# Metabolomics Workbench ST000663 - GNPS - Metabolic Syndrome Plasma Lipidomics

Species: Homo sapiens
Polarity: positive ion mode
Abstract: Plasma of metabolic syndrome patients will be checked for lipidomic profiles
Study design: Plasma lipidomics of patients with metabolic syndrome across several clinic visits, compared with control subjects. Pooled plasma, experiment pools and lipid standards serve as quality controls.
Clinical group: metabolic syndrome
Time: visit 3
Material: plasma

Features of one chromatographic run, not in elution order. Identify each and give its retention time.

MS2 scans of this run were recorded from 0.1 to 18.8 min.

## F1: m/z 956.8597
575.5029 1 C37H67O4+
599.4984 5
601.5219 3 C39H69O4+
603.5216 1 C38H69NO4+•
605.5435 3
607.5651 4 C39H75O4+
627.5269 2
629.5530 2 C41H73O4+
633.5755 3
655.5632 10 C43H75O4+
657.5813 8 C43H77O4+
659.5922 11
661.6088 2 C43H81O4+
683.5914 3
685.6085 1 C45H81O4+
921.8115 2
939.8278 9
956.8554 100 C61H114NO6+ (precursor)
Result: Level 4: C61H114NO6+. Observed at 659 s.

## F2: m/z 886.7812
575.5011 100 C37H67O4+
577.5154 14 C37H69O4+
613.4783 4
869.7183 21
Result: Ion C56H104NO6+, likely [M+NH4]+ of C56H100O6; structure open. Observed at 588 s.

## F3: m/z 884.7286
184.0734 2
277.2155 3 C18H29O2+
563.4654 10 C35H63O5+
573.4808 8
573.5002 2
585.4482 9 C37H61O5+
587.4681 29 C37H63O5+
589.4789 22 C37H65O5+
589.5232 3
597.4853 15 C39H65O4+
597.5221 2 C40H69O3+
599.5066 12
611.4526 3
613.4813 8 C39H65O5+
849.6974 2 C55H93O6+
867.7025 30 C55H95O7+
881.8690 2
884.7294 100 C55H98NO7+ (precursor)
Result: Ion C55H98NO7+, likely [M+NH4]+ of C55H94O7; structure open. Observed at 537 s.

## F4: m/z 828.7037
337.2775 2
531.4338 18
533.4510 29
545.4519 8
547.4710 8 C35H63O4+
557.4567 10 C36H61O4+
569.4365 3
571.4758 4
573.4818 3
583.4633 5
585.4867 9 C38H65O4+
597.4907 10 C39H65O4+
599.4899 4 C38H65NO4+•
599.5203 4
793.6497 3
811.6587 3
811.6907 10
828.7010 100 C52H94NO6+ (precursor)
Result: [M+NH4]+ of TG 49:5, C52H90O6 (rule-based lipid annotation). Observed at 579 s.

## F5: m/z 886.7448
573.4849 4 C37H65O4+
575.4993 5
587.4630 17 C37H63O5+
589.4807 52 C37H65O5+
591.4948 7 C37H67O5+
599.5019 25 C39H67O4+
601.5174 17 C39H69O4+
613.4803 7 C39H65O5+
615.4971 3 C39H67O5+
869.7157 22
886.7449 100 C55H100NO7+ (precursor)
Result: Best ion formula, uncertain: C55H100NO7+. Observed at 550 s.

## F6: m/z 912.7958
264.2661 2
287.2345 3
339.2864 3
575.5006 2 C37H67O4+
577.5137 5
589.5147 3
591.5285 35
599.4948 6
601.5123 7
603.5268 8
605.5406 2
613.5122 8
625.5170 9 C41H69O4+
627.5298 6
639.5372 2 C42H71O4+
894.8531 13
895.7679 7
912.7942 100 C58H106NO6+ (precursor)
Result: Level 3: TG 55:5 | C58H102O6 | [M+NH4]+. Sum composition; the individual chains are not resolved. Observed at 631 s.

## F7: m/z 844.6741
184.0721 20 C5H15NO4P+
185.0741 2
299.1447 4
351.1310 5
407.1936 5
463.2464 3
645.4573 3
645.4788 3
659.5908 4
664.6396 3 C46H82NO+
682.6615 9
778.6805 2
786.5807 7
786.6010 2 C44H85NO8P+
786.6304 3
827.6509 6 C48H92O8P+
827.6838 2
844.6723 100 C48H95NO8P+ (precursor)
Result: phosphatidylcholine; PC 40:1; C48H94NO8P; [M+H]+. Observed at 506 s.

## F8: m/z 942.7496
269.2225 1
287.2369 1 C20H31O+
311.2551 1
337.2713 1
339.2877 1 C21H39O3+
595.4691 2 C39H63O4+
597.4794 13
599.4891 1
621.4819 12
623.4976 8
641.4964 1
645.4822 2
647.4980 3
649.5220 1
671.4990 2 C45H67O4+
925.7191 4
925.7604 1
942.7457 100 C61H100NO6+ (precursor)
Result: Level 4: C61H100NO6+. Observed at 591 s.

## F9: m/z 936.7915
264.2660 2
269.2202 1
311.2344 1
589.5134 7
591.5341 28 C38H71O4+
614.6185 3
623.5018 2 C41H67O4+
625.5130 2
637.5167 7 C42H69O4+
639.5416 2
649.5084 7 C42H67NO4+•
653.5446 1
854.7142 6 C58H94O4+•
918.8513 13
919.7495 4
936.7926 100 C60H106NO6+ (precursor)
Result: The ion is best explained as C60H106NO6+. Observed at 626 s.

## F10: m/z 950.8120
311.2363 1 C22H31O+
313.2527 2 C22H33O+
339.2867 1
341.3015 1
577.5123 1
603.5309 25 C39H71O4+
605.5453 14
627.5286 4
629.5454 10
649.5125 10
651.5281 12
653.5451 3
677.5446 2
933.7837 10
950.8087 100 C61H108NO6+ (precursor)
Result: C61H104O6, [M+NH4]+: TG 58:7 or an isomer (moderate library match). Only the total of carbons and double bonds is known. Class: triacylglycerol. Observed at 631 s.

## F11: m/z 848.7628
239.2360 2 C16H31O+
549.4853 39 C35H65O4+
551.4973 20
575.5009 50 C37H67O4+
577.5125 26
577.5563 4
603.5212 3
603.5454 10
723.3138 2
761.5787 7
831.7411 4 C53H99O6+
848.7609 100 C53H102NO6+ (precursor)
Result: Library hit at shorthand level: TG 50:2 | C53H98O6 | [M+NH4]+. Sum composition; the individual chains are not resolved. Class: triacylglycerol. Observed at 680 s.

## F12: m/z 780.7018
88.1139 17
184.0739 7
495.4387 7 C31H59O4+
507.4013 6
523.4672 8
549.4846 14 C35H65O4+
551.4998 8 C35H67O4+
575.5013 5
577.5170 100 C37H69O4+
597.4897 8
721.4623 11
745.6265 22
763.6328 13
Result: Best ion formula, uncertain: C48H94NO6+. Observed at 557 s.

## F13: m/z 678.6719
264.2677 36 C18H34N+
282.2774 5 C18H36NO+
292.2979 13
369.3504 6 C27H45+
642.6509 10 C44H84NO+
660.6614 100 C44H86NO2+
678.6711 14 C44H88NO3+ (precursor)
Result: ceramide; Cer 44:1;O2; C44H87NO3; [M+H]+. Observed at 561 s.

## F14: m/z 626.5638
327.2880 24 C20H39O3+
339.2871 31 C21H39O3+
341.3093 7
591.5312 100 C38H71O4+
626.5697 30 C38H76NO5+ (precursor)
Result: Ion C38H76NO5+, likely [M+NH4]+ of C38H72O5; structure open. Class: Glycerolipids. Observed at 497 s.

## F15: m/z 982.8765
573.5005 4
601.5272 14
625.5154 4 C41H69O4+
635.6050 4
659.5809 8 C42H77NO4+•
661.5959 7 C42H79NO4+•
661.6141 2 C43H81O4+
663.6522 2
681.5806 3 C45H77O4+
683.5933 11 C45H79O4+
685.5968 8 C44H79NO4+•
685.6247 8
919.5900 5
965.6736 3
965.7034 8
965.7365 29
965.8359 6
982.8674 100 C63H116NO6+ (precursor)
Result: Formula only (level 4): ion C63H116NO6+; adduct uncertain. Observed at 672 s.

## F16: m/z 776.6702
477.3886 8
479.4084 22 C30H55O4+
481.4289 6
491.4129 7
503.4028 5
505.4203 12
517.4189 9
519.4374 13 C33H59O4+
533.4632 5
559.4698 14 C36H63O4+
561.4862 13 C36H65O4+
575.4989 10
587.5093 6
589.5170 3 C38H69O4+
601.5082 4 C38H67NO4+•
601.5251 7
716.4611 7
776.6748 100 C48H90NO6+ (precursor)
Result: The ion is C48H90NO6+. Observed at 572 s.

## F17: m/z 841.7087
184.0725 24 C5H15NO4P+
783.5629 2
823.6921 3
841.7037 100
Result: Lipid: SM 44:2;O2 (C49H97N2O6P, [M+H]+). Observed at 506 s.
